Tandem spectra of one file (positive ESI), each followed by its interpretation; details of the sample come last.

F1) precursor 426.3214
81.0705   0.030 "C6H9+"
95.0861   0.032 "C7H11+"
105.0704   0.038 "C8H9+"
107.0860   0.031 "C8H11+"
119.0859   0.030 "C9H11+"
121.1018   0.021 "C9H13+"
131.0855   0.029 "C10H11+"
133.1013   0.041 "C10H13+"
135.1168   0.030 "C10H15+"
145.1013   0.046 "C11H13+"
147.1168   0.051 "C11H15+"
149.1327   0.023 "C11H17+"
159.1169   0.116 "C12H15+"
161.1324   0.052 "C12H17+"
173.1326   0.039 "C13H17+"
185.1324   0.022 "C14H17+"
199.1484   0.040 "C15H19+"
213.1640   0.046 "C16H21+"
215.1802   0.022 "C16H23+"
227.1792   0.025 "C17H23+"
241.1951   0.026
247.1687   0.025
261.1854   0.028
319.2418   0.043
337.2524   0.143 "C24H33O+"
355.2633   1.000 "C24H35O2+"
373.2739   0.440 "C24H37O3+"
391.2840   0.066
Call: cholic acid, C24H40O5, [M+NH4]+, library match (level 2). SMILES CC(CCC(=O)O)C1CCC2C3C(O)CC4CC(O)CCC4(C)C3CC(O)C12C. RT 413 s.

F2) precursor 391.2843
79.8899   0.053
81.0706   0.118 "C6H9+"
95.0859   0.071 "C7H11+"
105.0704   0.084 "C8H9+"
119.0862   0.093 "C9H11+"
133.1010   0.147 "C10H13+"
135.1168   0.092 "C10H15+"
140.0433   0.050
145.1013   0.176 "C11H13+"
147.1169   0.112 "C11H15+"
149.0234   0.381 "C8H5O3+"
159.1168   0.306 "C12H15+"
161.1315   0.085
173.1328   0.090 "C13H17+"
175.1487   0.054 "C13H19+"
187.1484   0.079 "C14H19+"
199.1483   0.117 "C15H19+"
213.1650   0.078 "C16H21+"
305.7869   0.107
305.8192   0.183
305.8470   0.086
319.2423   0.084 "C24H31+"
337.2523   0.219 "C24H33O+"
355.2629   1.000 "C24H35O2+"
373.2744   0.371 "C24H37O3+"
391.2877   0.125 "C24H39O4+ (precursor)"
Call: Ion formula C24H39O4+; adduct and structure open. RT 412 s.

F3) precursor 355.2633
81.0705   0.047 "C6H9+"
89.8611   0.041
95.0859   0.059 "C7H11+"
105.0704   0.060 "C8H9+"
107.0857   0.068 "C8H11+"
119.0860   0.062 "C9H11+"
133.1009   0.047 "C10H13+"
135.1168   0.070 "C10H15+"
145.1011   0.068 "C11H13+"
147.1167   0.079 "C11H15+"
151.9064   0.033
159.1171   0.215 "C12H15+"
161.1327   0.099 "C12H17+"
173.1327   0.067 "C13H17+"
175.1478   0.044 "C13H19+"
181.1230   0.042 "C11H17O2+"
193.1222   0.044 "C12H17O2+"
199.1488   0.048 "C15H19+"
205.1850   0.037
213.1638   0.080 "C16H21+"
215.1788   0.053
221.1553   0.051
305.7762   0.069
305.8115   0.161
319.2438   0.083 "C24H31+"
337.2522   0.169 "C24H33O+"
355.2644   1.000 "C24H35O2+ (precursor)"
Call: Ion formula C24H35O2+; adduct and structure open. May be an in-source fragment. RT 403 s.

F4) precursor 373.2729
81.0705   0.044 "C6H9+"
93.0704   0.042 "C7H9+"
119.0859   0.033
119.8657   0.028
121.1013   0.072 "C9H13+"
145.1014   0.042 "C11H13+"
149.0962   1.000 "C10H13O+"
159.1173   0.053 "C12H15+"
161.1326   0.052 "C12H17+"
163.1487   0.035
167.1061   0.038
175.1127   0.067 "C12H15O+"
189.1266   0.149
203.1430   0.053 "C14H19O+"
213.1644   0.070 "C16H21+"
222.9008   0.065
237.1847   0.048 "C15H25O2+"
240.9088   0.056
308.8990   0.073
337.2531   0.164 "C24H33O+"
355.2641   0.371 "C24H35O2+"
373.2719   0.179 "C24H37O3+ (precursor)"
Call: Ion formula C24H37O3+; adduct and structure open. RT 460 s.

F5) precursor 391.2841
81.0705   0.102 "C6H9+"
95.0862   0.075 "C7H11+"
105.0705   0.141 "C8H9+"
121.1015   0.124 "C9H13+"
133.1013   0.178 "C10H13+"
135.1173   0.073 "C10H15+"
145.1017   0.157 "C11H13+"
147.1167   0.214 "C11H15+"
149.0237   0.346 "C8H5O3+"
149.1324   0.095 "C11H17+"
159.1167   0.311 "C12H15+"
161.1326   0.233 "C12H17+"
173.1328   0.095 "C13H17+"
193.1217   0.085
199.1482   0.112 "C15H19+"
201.1649   0.123 "C15H21+"
215.1788   0.125
227.1795   0.085 "C17H23+"
305.8083   0.098
305.8540   0.299
305.8850   0.139
309.2585   0.315 "C23H33+"
319.2441   0.074 "C24H31+"
327.2686   0.500 "C23H35O+"
337.2530   0.332 "C24H33O+"
355.2625   1.000 "C24H35O2+"
373.2741   0.548 "C24H37O3+"
391.2852   0.098 "C24H39O4+ (precursor)"
Call: Ion formula C24H39O4+; adduct and structure open. RT 439 s.
Structure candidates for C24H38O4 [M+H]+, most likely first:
12-Ketolithocholic acid, CC(CCC(=O)O)C1CCC2C3CCC4CC(O)CCC4(C)C3CC(=O)C12C, p=0.23
3beta-Hydroxy-11-oxo-5beta-cholan-24-oic Acid, CC(CCC(=O)O)C1CCC2C3CCC4CC(O)CCC4(C)C3C(=O)CC12C, p=0.12
CC(CCC(=O)O)C1CCC2C3CC(=O)C4CC(O)CCC4(C)C3CCC12C, p=0.08
CC(CC(O)C(=O)O)C1CCC2C3CC(=O)C4CCCCC4(C)C3CCC12C, p=0.08
3a,7k-chenodeoxy-cholic-acid, CC(CCC(=O)O)C1CCC2C3C(=O)CC4CC(O)CCC4(C)C3CCC12C, p=0.05
none of these, p=0.44

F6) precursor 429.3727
81.0705   0.049 "C6H9+"
85.1017   0.035
94.9781   0.020
95.0859   0.050 "C7H11+"
109.1016   0.044 "C8H13+"
137.0966   0.026
139.0757   0.035
149.0960   0.104 "C10H13O+"
163.1119   0.199 "C11H15O+"
165.0911   1.000 "C10H13O2+"
173.1322   0.039
175.1118   0.076 "C12H15O+"
175.1470   0.021
177.0915   0.119 "C11H13O2+"
177.1279   0.033
187.1128   0.033
189.1275   0.033
191.1071   0.098 "C12H15O2+"
205.1224   0.120 "C13H17O2+"
219.1380   0.059 "C14H19O2+"
275.2007   0.032
305.8597   0.030
305.8953   0.085
305.9256   0.036
318.2092   0.021
401.3409   0.031
429.3722   0.472 "C29H49O2+ (precursor)"
Call: Ion formula C29H49O2+; adduct and structure open. RT 444 s.

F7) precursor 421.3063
81.0703   0.110 "C6H9+"
107.0861   0.036
114.0918   0.316 "C6H12NO+"
123.1174   0.031
129.0705   0.045 "C10H9+"
131.1181   0.204 "C6H15N2O+"
147.0811   0.133 "C10H11O+"
147.1171   0.031
151.0752   0.059 "C9H11O2+"
157.0997   0.051
161.0963   0.040 "C11H13O+"
163.0759   0.062 "C10H11O2+"
171.1172   0.050 "C13H15+"
175.0756   0.130 "C11H11O2+"
175.1123   0.056 "C12H15O+"
185.0961   0.073 "C13H13O+"
189.0911   0.049 "C12H13O2+"
203.1070   0.043 "C13H15O2+"
227.1802   0.053 "C17H23+"
245.1918   0.104
255.1747   0.147
273.1841   0.141
305.7845   0.058
305.8207   0.078
344.2590   0.194 "C22H34NO2+"
361.2849   0.074 "C22H37N2O2+"
403.2959   1.000 "C24H39N2O3+"
421.3065   0.035 "C24H41N2O4+ (precursor)"
Call: Likely formula C24H40N2O4 ([M+H]+, ion C24H41N2O4+). RT 435 s.

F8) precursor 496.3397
86.0971   0.173 "C5H12N+"
104.1075   0.824 "C5H14NO+"
125.0000   0.084 "C2H6O4P+"
149.0963   0.043 "C10H13O+"
184.0735   1.000 "C5H15NO4P+"
189.1269   0.057 "C13H17O+"
299.2587   0.037
313.2741   0.020
478.3293   0.103 "C24H49NO6P+"
496.3403   0.289 "C24H51NO7P+ (precursor)"
Call: Lipid: LPC 16:0 (C24H50NO7P, [M+H]+). RT 464 s.

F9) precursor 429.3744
81.0706   0.047 "C6H9+"
85.1019   0.062 "C6H13+"
95.0864   0.070 "C7H11+"
109.1019   0.023
137.0964   0.027
139.0753   0.020
149.0962   0.104 "C10H13O+"
159.1174   0.028
161.0972   0.023
163.1119   0.206 "C11H15O+"
165.0912   1.000 "C10H13O2+"
175.1122   0.086 "C12H15O+"
177.0915   0.116 "C11H13O2+"
179.1074   0.039
187.1120   0.032
189.1277   0.034
191.1067   0.141 "C12H15O2+"
201.1281   0.041 "C14H17O+"
203.1439   0.020
205.1224   0.110 "C13H17O2+"
215.1443   0.031
219.1386   0.057 "C14H19O2+"
247.1700   0.029
331.2589   0.021
401.3413   0.032
411.3612   0.026
429.3730   0.436 "C29H49O2+ (precursor)"
Call: Ion formula C29H49O2+; adduct and structure open. RT 459 s.
Structure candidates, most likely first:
Cc1c(C)c2c(c(C)c1O)C=CC(C)(CCCC(C)CCCC(C)CCCC(C)C)O2 as [M+H]+, p=0.12
Tocopherylquinone, CC1=C(C)C(=O)C(CCC(C)(O)CCCC(C)CCCC(C)CCCC(C)C)=C(C)C1=O as [M+H-H2O]+, p=0.09
Cc1c(C)c2c(c(C)c1O)CCC(C)(CCCC(C)CCCC(C)CCCC(C)(C)O)O2 as [M+H-H2O]+, p=0.04
13-hydroxy-alpha-tocopherol, Cc1c(C)c2c(c(C)c1O)CCC(C)(CCCC(C)CCCC(C)CCCC(C)CO)O2 as [M+H-H2O]+, p=0.03
none of these, p=0.72

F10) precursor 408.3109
81.0705   0.037 "C6H9+"
95.0862   0.033 "C7H11+"
105.0702   0.030 "C8H9+"
107.0861   0.046 "C8H11+"
109.1017   0.043 "C8H13+"
121.1015   0.034 "C9H13+"
135.1174   0.031 "C10H15+"
145.1012   0.318 "C11H13+"
147.1167   0.053 "C11H15+"
149.1327   0.102 "C11H17+"
159.1168   0.049 "C12H15+"
161.1327   0.041 "C12H17+"
199.1483   0.071 "C15H19+"
201.1638   0.055 "C15H21+"
213.1638   0.059 "C16H21+"
215.1796   0.083 "C16H23+"
227.1443   0.030
227.1793   0.049
245.1544   0.056
255.1731   0.037
259.1690   0.036
309.2577   1.000 "C23H33+"
319.2424   0.105
327.2688   0.045
337.2524   0.243 "C24H33O+"
355.2633   0.875 "C24H35O2+"
373.2739   0.699 "C24H37O3+"
391.2841   0.209 "C24H39O4+"
Call: Tentative: 12-Ketolithocholic acid (C24H38O4, [M+NH4]+), CC(CCC(=O)O)C1CCC2C3CCC4CC(O)CCC4(C)C3CC(=O)C12C, or a close isomer. RT 445 s.

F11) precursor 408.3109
93.0702   0.022
107.0861   0.039
121.1016   0.046 "C9H13+"
133.1013   0.025
135.1171   0.028
145.1013   0.040 "C11H13+"
147.1168   0.035
149.0963   0.291 "C10H13O+"
159.1167   0.042 "C12H15+"
161.1325   0.028
185.1328   0.027
189.1278   0.041 "C13H17O+"
199.1481   0.021
211.1485   0.021
213.1644   0.062 "C16H21+"
223.1497   0.021
227.1796   0.036
229.1591   0.027
241.1585   0.036
241.1955   0.023
285.2212   0.031
305.9174   0.026
309.2581   0.031
319.2424   0.097 "C24H31+"
337.2525   0.453 "C24H33O+"
355.2633   1.000 "C24H35O2+"
373.2739   0.417 "C24H37O3+"
408.3097   0.086 "C24H42NO4+ (precursor)"
Call: Ion formula C24H42NO4+; adduct and structure open. Likely class: Steroids and steroid derivatives. RT 462 s.

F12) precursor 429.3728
81.0707   0.034
83.0861   0.034
85.0290   0.026
85.1017   0.050 "C6H13+"
95.0860   0.052 "C7H11+"
109.1015   0.037
123.1173   0.025
135.0807   0.020
137.0956   0.022
149.0963   0.104 "C10H13O+"
159.1170   0.024
163.1116   0.223 "C11H15O+"
165.0911   1.000 "C10H13O2+"
173.1330   0.030
175.1118   0.069 "C12H15O+"
177.0912   0.112 "C11H13O2+"
179.1062   0.031
187.1120   0.021
191.1069   0.082 "C12H15O2+"
201.1279   0.030
205.1221   0.127 "C13H17O2+"
219.1382   0.088 "C14H19O2+"
233.1543   0.023
289.2173   0.024
401.3378   0.033
411.3641   0.027
429.3728   0.487 "C29H49O2+ (precursor)"
Call: Ion formula C29H49O2+; adduct and structure open. RT 449 s.

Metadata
Source: Mus musculus
Mass spectrometer: Q Exactive
Material: feces
Method: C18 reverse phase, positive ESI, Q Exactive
Health: healthy
Extract: methanol-water (4:1)
Study: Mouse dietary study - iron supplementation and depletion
Keywords: Dietary study, iron, metals
Repository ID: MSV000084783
